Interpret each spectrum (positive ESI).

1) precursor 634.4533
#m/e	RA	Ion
452.6617	0.102
362.8663	0.143
291.2323	0.504	C19H31O2+
247.2061	0.376	C17H27O+
226.9517	0.397
209.1179	0.145	C12H17O3+
177.1126	0.254	C8H17O4+
165.0914	0.115	C10H13O2+
158.9647	0.175
133.0863	0.818	C6H13O3+
121.0653	0.154	C8H9O+
97.0060	0.217
90.9774	0.181
89.0604	1.000	C4H9O2+
87.0447	0.228	C4H7O2+
85.1020	0.254	C6H13+
71.0863	0.380	C5H11+
57.0708	0.130	C4H9+
-> Nonoxynol-9, CCCCCCCCCc1ccc(OCCOCCOCCOCCOCCOCCOCCOCCOCCO)cc1 or a close isomer (C33H60O10, [M+NH4]+). Elutes at 129 s. CE 27.5.
Chance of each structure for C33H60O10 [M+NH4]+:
  50% Nonoxynol-9, CCCCCCCCCc1ccc(OCCOCCOCCOCCOCCOCCOCCOCCOCCO)cc1
  8% CCCCCCC(C)(C)c1ccc(OCCOCCOCCOCCOCCOCCOCCOCCOCCO)cc1
  6% CCC(C)CC(C)(CC)c1ccc(OCCOCCOCCOCCOCCOCCOCCOCCOCCO)cc1
  6% CCC(C)CCC(CC)c1ccc(OCCOCCOCCOCCOCCOCCOCCOCCOCCO)cc1
  30% other

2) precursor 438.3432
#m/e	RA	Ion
253.1290	0.207	C10H21O7+ loss of C12H27N
239.1492	0.312	C10H23O6+ loss of C12H25NO
235.1179	0.098	C10H19O6+
232.9090	0.065
207.1230	0.287	C9H19O5+
177.1126	0.140	C8H17O4+
164.9208	0.170
133.0863	1.000	C6H13O3+
131.0706	0.146	C6H11O3+
121.0863	0.157	C5H13O3+
103.0395	0.432	C4H7O3+
97.0060	0.060
90.9773	0.099
89.0604	0.668	C4H9O2+
87.0447	0.096	C4H7O2+
82.9457	0.059
80.9485	0.104
71.0864	0.072	C5H11+
-> C22H48NO7+; most likely C22H44O7 as [M+NH4]+. No structure assigned. Likely class: Carboxylic acids and derivatives. Elutes at 125 s. CE 27.5.
Chance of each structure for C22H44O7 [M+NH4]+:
  15% 3,6,9,12,15-Pentaoxaheptacosanoicacid, CCCCCCCCCCCCOCCOCCOCCOCCOCC(=O)O
  4% CCCCCCCCCCCCOC(=O)COCCOCCOCCOCCO (in silico)
  81% other

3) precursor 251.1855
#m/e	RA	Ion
233.1908	0.052
233.0365	0.139
175.0162	0.061
159.0421	0.137
153.0703	0.197
149.0236	0.049
123.0807	0.051	C8H11O+ loss of C4H16O4
117.0914	0.234	C6H13O2+ loss of C6H14O3
101.0967	0.315	C6H13O+ loss of C6H14O4
98.9848	0.469
97.0089	0.067
95.0497	0.083	C6H7O+ loss of C6H20O4
89.0604	0.144	C4H9O2+ loss of C8H18O3
83.0862	0.059	C6H11+ loss of C6H16O5
61.0657	0.048	C3H9O+ loss of C9H18O4
59.0500	1.000	C3H7O+ loss of C9H20O4
57.0707	0.088	C4H9+ loss of C8H18O5
57.0343	0.099	C3H5O+ loss of C9H22O4
-> C12H27O5+; most likely C12H26O5 as [M+H]+. No structure assigned. Likely class: Organooxygen compounds. Elutes at 149 s. CE 27.5.
Chance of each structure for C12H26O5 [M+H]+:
  31% Tetrapropylene glycol, CC(O)COC(C)COC(C)COC(C)CO
  6% 1-[2-[2-(2-hydroxypropoxy)propoxy]propoxy]propan-2-ol, CC(O)COCC(C)OCC(C)OCC(C)O
  5% 3-[3-[3-(3-hydroxypropoxy)propoxy]propoxy]propan-1-ol, OCCCOCCCOCCCOCCCO
  3% CC(O)COC(C)COCC(C)OCC(C)O
  55% other

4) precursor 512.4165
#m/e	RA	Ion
355.0711	0.046
327.2014	0.188	C14H31O8+ loss of C12H27N
272.9226	0.050
253.8426	0.048
222.8797	0.056
211.8115	0.044
193.8478	0.042
177.1123	0.302	C8H17O4+
177.1061	0.068
149.1176	0.155	C7H17O3+
133.0863	0.964	C6H13O3+
122.9666	0.047
109.0119	0.042
107.0162	0.050
97.0093	0.053
97.0065	0.150
89.0604	1.000	C4H9O2+
85.1018	0.062	C6H13+
-> C26H58NO8+; most likely C26H54O8 as [M+NH4]+. No structure assigned. Likely class: Organooxygen compounds. Elutes at 125 s. CE 27.5.
Chance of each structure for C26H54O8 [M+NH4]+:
  32% Dodecylheptaglycol, CCCCCCCCCCCCOCCOCCOCCOCCOCCOCCOCCO
  4% CCCCCCCCCCC(C)OCCOCCOCCOCCOCCOCCOCCO (in silico)
  64% other

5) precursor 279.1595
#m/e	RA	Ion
209.0813	0.209	C11H13O4+ loss of C5H10
191.0707	0.146	C11H11O3+ loss of C5H12O
167.0343	0.050	C8H7O4+ loss of C8H16
153.0550	0.024
149.0237	1.000	C8H5O3+ loss of C8H18O
97.0059	0.023
80.9486	0.149
57.0708	0.207	C4H9+
-> C16H23O4+; most likely C16H22O4 as [M+H]+. No structure assigned. Likely class: Benzene and substituted derivatives. Elutes at 140 s. CE 27.5.
Chance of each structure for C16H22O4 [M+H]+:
  6% 2-O-pentan-2-yl 1-O-propyl benzene-1,2-dicarboxylate, CCCOC(=O)c1ccccc1C(=O)OC(C)CCC
  4% Dibutyl phthalate, CCCCOC(=O)c1ccccc1C(=O)OCCCC
  3% Diisobutyl phthalate, CC(C)COC(=O)c1ccccc1C(=O)OCC(C)C
  87% other

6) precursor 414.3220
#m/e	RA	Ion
369.1258	0.205
327.0779	0.448
271.1544	0.918	C14H23O5+ loss of C9H21N
220.9351	0.389
209.1176	0.332	C12H17O3+
165.0915	1.000	C10H13O2+
164.9209	0.280
133.0863	0.689
121.0652	0.831	C8H9O+
97.0071	0.410
90.9773	0.358
89.0605	0.771
82.9456	0.259
80.9486	0.334
71.0864	0.673	C5H11+
65.9967	0.185	C3NO+
65.9948	0.919
57.0708	0.227	C4H9+
-> The ion is C23H44NO5+. Elutes at 142 s. CE 27.5.

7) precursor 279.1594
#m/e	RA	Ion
209.0814	0.173	C11H13O4+ loss of C5H10
191.0706	0.141	C11H11O3+ loss of C5H12O
167.0343	0.041	C8H7O4+ loss of C8H16
164.9211	0.025
149.0237	1.000	C8H5O3+ loss of C8H18O
80.9486	0.149
66.0460	0.061
57.0708	0.154	C4H9+
-> C16H23O4+; most likely C16H22O4 as [M+H]+. No structure assigned. Likely class: Benzene and substituted derivatives. Elutes at 130 s. CE 27.5.
Chance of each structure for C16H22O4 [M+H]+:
  5% 2-O-pentan-2-yl 1-O-propyl benzene-1,2-dicarboxylate, CCCOC(=O)c1ccccc1C(=O)OC(C)CCC
  4% Dibutyl phthalate, CCCCOC(=O)c1ccccc1C(=O)OCCCC
  3% Diisobutyl phthalate, CC(C)COC(=O)c1ccccc1C(=O)OCC(C)C
  88% other

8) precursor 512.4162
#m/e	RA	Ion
327.2020	0.224	C14H31O8+ loss of C12H27N
283.1755	0.057	C12H27O7+
239.1496	0.049	C10H23O6+
221.1384	0.030
203.1089	0.026
177.1124	0.266	C8H17O4+
149.1175	0.131	C7H17O3+
133.0863	1.000	C6H13O3+
121.1227	0.021
107.0708	0.066	C4H11O3+
97.0084	0.045
97.0055	0.022
89.0604	0.913	C4H9O2+
87.0810	0.025
87.0448	0.037
85.1018	0.026
71.0863	0.039
57.0707	0.050	C4H9+
-> C26H58NO8+; most likely C26H54O8 as [M+NH4]+. No structure assigned. Likely class: Organooxygen compounds. Elutes at 146 s. CE 27.5.
Chance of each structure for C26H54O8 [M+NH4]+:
  32% Dodecylheptaglycol, CCCCCCCCCCCCOCCOCCOCCOCCOCCOCCOCCO
  4% CCCCCCCCCCC(C)OCCOCCOCCOCCOCCOCCOCCO (in silico)
  64% other

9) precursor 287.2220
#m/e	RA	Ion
203.1281	0.327	C10H19O4+ loss of C6H12
199.1492	0.054	C15H19+ loss of CH12O4
181.0889	0.177
180.0812	0.192
175.0157	0.090
166.9169	0.072
164.9207	0.113
139.1122	0.095	C9H15O+ loss of C7H16O3
111.1174	1.000	C8H15+ loss of C8H16O4
97.0072	0.176
90.9773	0.131
82.9456	0.326
80.9486	0.092
69.0707	0.508	C5H9+
66.0243	0.496
63.0004	0.069
57.0707	0.058	C4H9+
56.0362	0.040
-> C16H31O4+; most likely C16H30O4 as [M+H]+. No structure assigned. Elutes at 156 s. CE 27.5.
Chance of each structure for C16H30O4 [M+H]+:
  10% 2,2,4-Trimethyl-1,3-pentadienol diisobutyrate, CC(C)C(=O)OCC(C)(C)C(OC(=O)C(C)C)C(C)C
  90% other

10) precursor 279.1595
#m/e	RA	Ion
209.0812	0.195	C11H13O4+ loss of C5H10
191.0707	0.157	C11H11O3+ loss of C5H12O
167.0344	0.070	C8H7O4+ loss of C8H16
149.0237	1.000	C8H5O3+ loss of C8H18O
80.9486	0.123
57.0708	0.209	C4H9+
-> C16H23O4+; most likely C16H22O4 as [M+H]+. No structure assigned. Likely class: Benzene and substituted derivatives. Elutes at 162 s. CE 27.5.
Chance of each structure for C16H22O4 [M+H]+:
  6% 2-O-pentan-2-yl 1-O-propyl benzene-1,2-dicarboxylate, CCCOC(=O)c1ccccc1C(=O)OC(C)CCC
  4% Dibutyl phthalate, CCCCOC(=O)c1ccccc1C(=O)OCCCC
  3% Diisobutyl phthalate, CC(C)COC(=O)c1ccccc1C(=O)OCC(C)C
  87% other

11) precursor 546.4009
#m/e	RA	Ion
306.8521	0.107
294.8787	0.098
291.2325	0.438	C19H31O2+
247.2062	0.372	C17H27O+
226.9525	0.090
216.9228	0.292
177.1123	0.265
165.0912	0.347	C10H13O2+
149.1176	0.244	C7H17O3+
133.0863	1.000
121.0652	0.260	C8H9O+
97.0068	0.296
90.9772	0.116
89.0604	0.995
87.0448	0.132	C4H7O2+
85.1019	0.205	C6H13+
80.9486	0.147
71.0864	0.463	C5H11+
-> C29H56NO8+; most likely C29H52O8 as [M+NH4]+. No structure assigned. Likely class: Phenol ethers. Elutes at 133 s. CE 27.5.
Chance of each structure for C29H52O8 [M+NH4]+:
  49% CCCCCCCCCc1ccc(OCCOCCOCCOCCOCCOCCOCCO)cc1
  6% CCCCCCC(C)(C)c1ccc(OCCOCCOCCOCCOCCOCCOCCO)cc1
  5% CCC(C)CCC(CC)c1ccc(OCCOCCOCCOCCOCCOCCOCCO)cc1
  3% CC(C)CCCCCCc1ccc(OCCOCCOCCOCCOCCOCCOCCO)cc1
  37% other

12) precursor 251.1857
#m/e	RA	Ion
233.0366	0.121
195.1150	0.062
159.0420	0.107
153.0701	0.194
125.0604	0.041	C7H9O2+ loss of C5H18O3
123.0810	0.049	C8H11O+ loss of C4H16O4
117.0915	0.317	C6H13O2+ loss of C6H14O3
101.0967	0.376	C6H13O+ loss of C6H14O4
99.0811	0.055	C6H11O+ loss of C6H16O4
98.9848	0.413
97.0060	0.074
95.0498	0.103	C6H7O+ loss of C6H20O4
89.0603	0.076	C4H9O2+ loss of C8H18O3
83.0862	0.041	C6H11+ loss of C6H16O5
66.0631	0.276
59.0500	1.000	C3H7O+ loss of C9H20O4
57.0344	0.071	C3H5O+ loss of C9H22O4
53.0395	0.042	C4H5+ loss of C8H22O5
-> C12H27O5+; most likely C12H26O5 as [M+H]+. No structure assigned. Likely class: Organooxygen compounds. Elutes at 160 s. CE 27.5.
Chance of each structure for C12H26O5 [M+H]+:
  31% Tetrapropylene glycol, CC(O)COC(C)COC(C)COC(C)CO
  6% 1-[2-[2-(2-hydroxypropoxy)propoxy]propoxy]propan-2-ol, CC(O)COCC(C)OCC(C)OCC(C)O
  5% 3-[3-[3-(3-hydroxypropoxy)propoxy]propoxy]propan-1-ol, OCCCOCCCOCCCOCCCO
  3% CC(O)COC(C)COCC(C)OCC(C)O
  55% other

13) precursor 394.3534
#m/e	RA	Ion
222.7842	0.066
208.1733	0.067
195.1231	1.000	C8H19O5+ loss of C13H29N
177.1126	0.155
164.9209	0.085
151.0968	0.116	C6H15O4+
149.1176	0.131	C7H17O3+
133.0863	0.739
107.0708	0.125	C4H11O3+
97.0090	0.112
97.0059	0.183
90.9771	0.072
89.0604	0.826
87.0447	0.071	C4H7O2+
80.9485	0.332
71.0863	0.070	C5H11+
62.0740	0.055
58.0050	0.064
-> C21H48NO5+; most likely C21H44O5 as [M+NH4]+. No structure assigned. Likely class: Organooxygen compounds. Elutes at 160 s. CE 27.5.
Chance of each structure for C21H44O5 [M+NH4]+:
  23% 2-[2-[2-(2-tridecoxyethoxy)ethoxy]ethoxy]ethanol, CCCCCCCCCCCCCOCCOCCOCCOCCO
  4% CCCCCCCCCCCC(C)OCCOCCOCCOCCO (in silico)
  73% other

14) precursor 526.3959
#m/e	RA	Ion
327.2023	0.149	C14H31O8+ loss of C12H25NO
235.1171	0.084
227.2013	0.087	C14H27O2+
222.8800	0.079
177.1128	0.195	C8H17O4+
163.0968	0.098	C7H15O4+
149.1174	0.131	C7H17O3+
147.0651	0.087	C6H11O4+
133.0863	0.951	C6H13O3+
131.0708	0.091	C6H11O3+
103.0396	0.511	C4H7O3+
97.0089	0.070
97.0061	0.142
90.9772	0.093
89.0604	1.000	C4H9O2+
87.0448	0.150	C4H7O2+
86.1040	0.074
80.9486	0.085
-> C26H56NO9+; most likely C26H52O9 as [M+NH4]+. No structure assigned. Likely class: Carboxylic acids and derivatives. Elutes at 131 s. CE 27.5.
Chance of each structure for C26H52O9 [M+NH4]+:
  17% CCCCCCCCCCCCOCCOCCOCCOCCOCCOCCOCC(=O)O
  6% CCCCCCCCOCCOCCOCCOCCOCCOCCOCC(=O)OC(C)(C)C
  4% CCCCCCCCCCCCOC(=O)COCCOCCOCCOCCOCCOCCO (in silico)
  73% other

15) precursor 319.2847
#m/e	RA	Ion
264.8505	0.096
222.9350	0.114
151.0968	0.597	C6H15O4+ loss of C12H24
133.0867	0.146
128.1698	0.099
115.9699	0.098
97.0083	0.344
89.0604	1.000
85.1019	0.305	C6H13+
80.9485	0.116
72.0074	0.090
71.0863	0.409	C5H11+
69.0707	0.093	C5H9+
66.0465	0.703
66.0445	0.432
57.0707	0.306	C4H9+
56.9108	0.093
51.9061	0.091
-> C18H39O4+; most likely C18H38O4 as [M+H]+. No structure assigned. Likely class: Organooxygen compounds. Elutes at 163 s. CE 27.5.
Chance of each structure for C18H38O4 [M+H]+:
  27% Triethylene Glycol Monododecyl Ether, CCCCCCCCCCCCOCCOCCOCCO
  73% other

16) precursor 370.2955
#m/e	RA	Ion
328.0822	0.917
327.0781	0.116
302.8383	0.088
227.1280	1.000	C12H19O4+ loss of C9H21N
209.1170	0.099
165.0914	0.977	C10H13O2+
164.9207	0.641
133.0862	0.278
121.0651	0.692	C8H9O+
107.9672	0.163
97.0072	0.300
90.9774	0.125
90.0936	0.081
89.0602	0.445
85.1018	0.330	C6H13+
80.9485	0.369
71.0864	0.747	C5H11+
57.0707	0.329	C4H9+
-> C21H40NO4+; most likely C21H36O4 as [M+NH4]+. No structure assigned. Elutes at 147 s. CE 27.5.
Chance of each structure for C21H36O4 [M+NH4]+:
  30% CCCCCCC(C)(C)c1ccc(OCCOCCOCCO)cc1
  70% other

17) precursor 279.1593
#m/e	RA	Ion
209.0812	0.203	C11H13O4+ loss of C5H10
191.0707	0.145	C11H11O3+ loss of C5H12O
167.0344	0.057	C8H7O4+ loss of C8H16
164.9210	0.021
149.0237	1.000	C8H5O3+ loss of C8H18O
80.9486	0.131
57.0708	0.182	C4H9+
-> C16H23O4+; most likely C16H22O4 as [M+H]+. No structure assigned. Likely class: Benzene and substituted derivatives. Elutes at 151 s. CE 27.5.
Chance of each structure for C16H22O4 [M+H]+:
  6% 2-O-pentan-2-yl 1-O-propyl benzene-1,2-dicarboxylate, CCCOC(=O)c1ccccc1C(=O)OC(C)CCC
  4% Dibutyl phthalate, CCCCOC(=O)c1ccccc1C(=O)OCCCC
  3% Diisobutyl phthalate, CC(C)COC(=O)c1ccccc1C(=O)OCC(C)C
  87% other

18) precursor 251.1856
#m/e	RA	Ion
233.0369	0.079
195.1145	0.048
177.1280	0.055
159.0422	0.124
153.0701	0.175
123.0809	0.055	C8H11O+ loss of C4H16O4
117.0913	0.215	C6H13O2+ loss of C6H14O3
101.0967	0.288	C6H13O+ loss of C6H14O4
99.0812	0.054	C6H11O+ loss of C6H16O4
98.9848	0.490
97.0086	0.102
95.0497	0.072	C6H7O+ loss of C6H20O4
89.0604	0.099	C4H9O2+ loss of C8H18O3
83.0862	0.070	C6H11+ loss of C6H16O5
75.0448	0.063	C3H7O2+ loss of C9H20O3
59.0500	1.000	C3H7O+ loss of C9H20O4
57.0707	0.071	C4H9+ loss of C8H18O5
57.0343	0.056	C3H5O+ loss of C9H22O4
-> C12H27O5+; most likely C12H26O5 as [M+H]+. No structure assigned. Likely class: Organooxygen compounds. Elutes at 139 s. CE 27.5.
Chance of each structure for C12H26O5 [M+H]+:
  31% Tetrapropylene glycol, CC(O)COC(C)COC(C)COC(C)CO
  6% 1-[2-[2-(2-hydroxypropoxy)propoxy]propoxy]propan-2-ol, CC(O)COCC(C)OCC(C)OCC(C)O
  5% 3-[3-[3-(3-hydroxypropoxy)propoxy]propoxy]propan-1-ol, OCCCOCCCOCCCOCCCO
  3% CC(O)COC(C)COCC(C)OCC(C)O
  55% other

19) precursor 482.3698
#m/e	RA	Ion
306.8526	0.250
297.1547	0.089	C12H25O8+ loss of C12H27N
288.9226	0.077
283.1750	0.237	C12H27O7+ loss of C12H25NO
220.9355	0.104
191.0921	0.072	C8H15O5+
177.1126	0.350	C8H17O4+
175.0970	0.093	C8H15O4+
163.0967	0.134	C7H15O4+
149.1178	0.126	C7H17O3+
147.0654	0.091	C6H11O4+
133.0863	0.791	C6H13O3+
131.0707	0.134	C6H11O3+
103.0395	0.461	C4H7O3+
97.0068	0.108
89.0604	1.000	C4H9O2+
87.0446	0.092	C4H7O2+
80.9485	0.086
-> C24H52NO8+; most likely C24H48O8 as [M+NH4]+. No structure assigned. Likely class: Carboxylic acids and derivatives. Elutes at 123 s. CE 27.5.
Chance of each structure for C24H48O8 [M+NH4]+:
  16% 3,6,9,12,15,18-Hexaoxatriacontanoic acid, CCCCCCCCCCCCOCCOCCOCCOCCOCCOCC(=O)O
  8% CCCCCCCCCCCCOC(=O)COCCOCCOCCOCCOCCO (in silico)
  76% other

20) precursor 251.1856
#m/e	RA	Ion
233.1897	0.043
233.0368	0.068
195.1146	0.049
177.1275	0.041
159.0421	0.111
153.0702	0.096
149.0239	0.045
119.1070	0.044	C6H15O2+ loss of C6H12O3
117.0914	0.195	C6H13O2+ loss of C6H14O3
101.0967	0.269	C6H13O+ loss of C6H14O4
98.9848	0.403
97.0067	0.087
89.0603	0.093	C4H9O2+ loss of C8H18O3
83.0861	0.067	C6H11+ loss of C6H16O5
75.0448	0.054	C3H7O2+ loss of C9H20O3
59.0500	1.000	C3H7O+ loss of C9H20O4
57.0707	0.048	C4H9+ loss of C8H18O5
57.0343	0.081	C3H5O+ loss of C9H22O4
-> C12H27O5+; most likely C12H26O5 as [M+H]+. No structure assigned. Likely class: Organooxygen compounds. Elutes at 127 s. CE 27.5.
Chance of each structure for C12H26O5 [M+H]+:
  31% Tetrapropylene glycol, CC(O)COC(C)COC(C)COC(C)CO
  6% 1-[2-[2-(2-hydroxypropoxy)propoxy]propoxy]propan-2-ol, CC(O)COCC(C)OCC(C)OCC(C)O
  5% 3-[3-[3-(3-hydroxypropoxy)propoxy]propoxy]propan-1-ol, OCCCOCCCOCCCOCCCO
  3% CC(O)COC(C)COCC(C)OCC(C)O
  55% other

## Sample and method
Organism: Homo sapiens
Mass spectrometer: Thermo Q Exactive Orbitrap
Material: Adipocyte spheroids
Extract: hexane phase
Treatment: adipogenic differentiation cocktail
Time: day 0
Strain: TERT-hWA
Method: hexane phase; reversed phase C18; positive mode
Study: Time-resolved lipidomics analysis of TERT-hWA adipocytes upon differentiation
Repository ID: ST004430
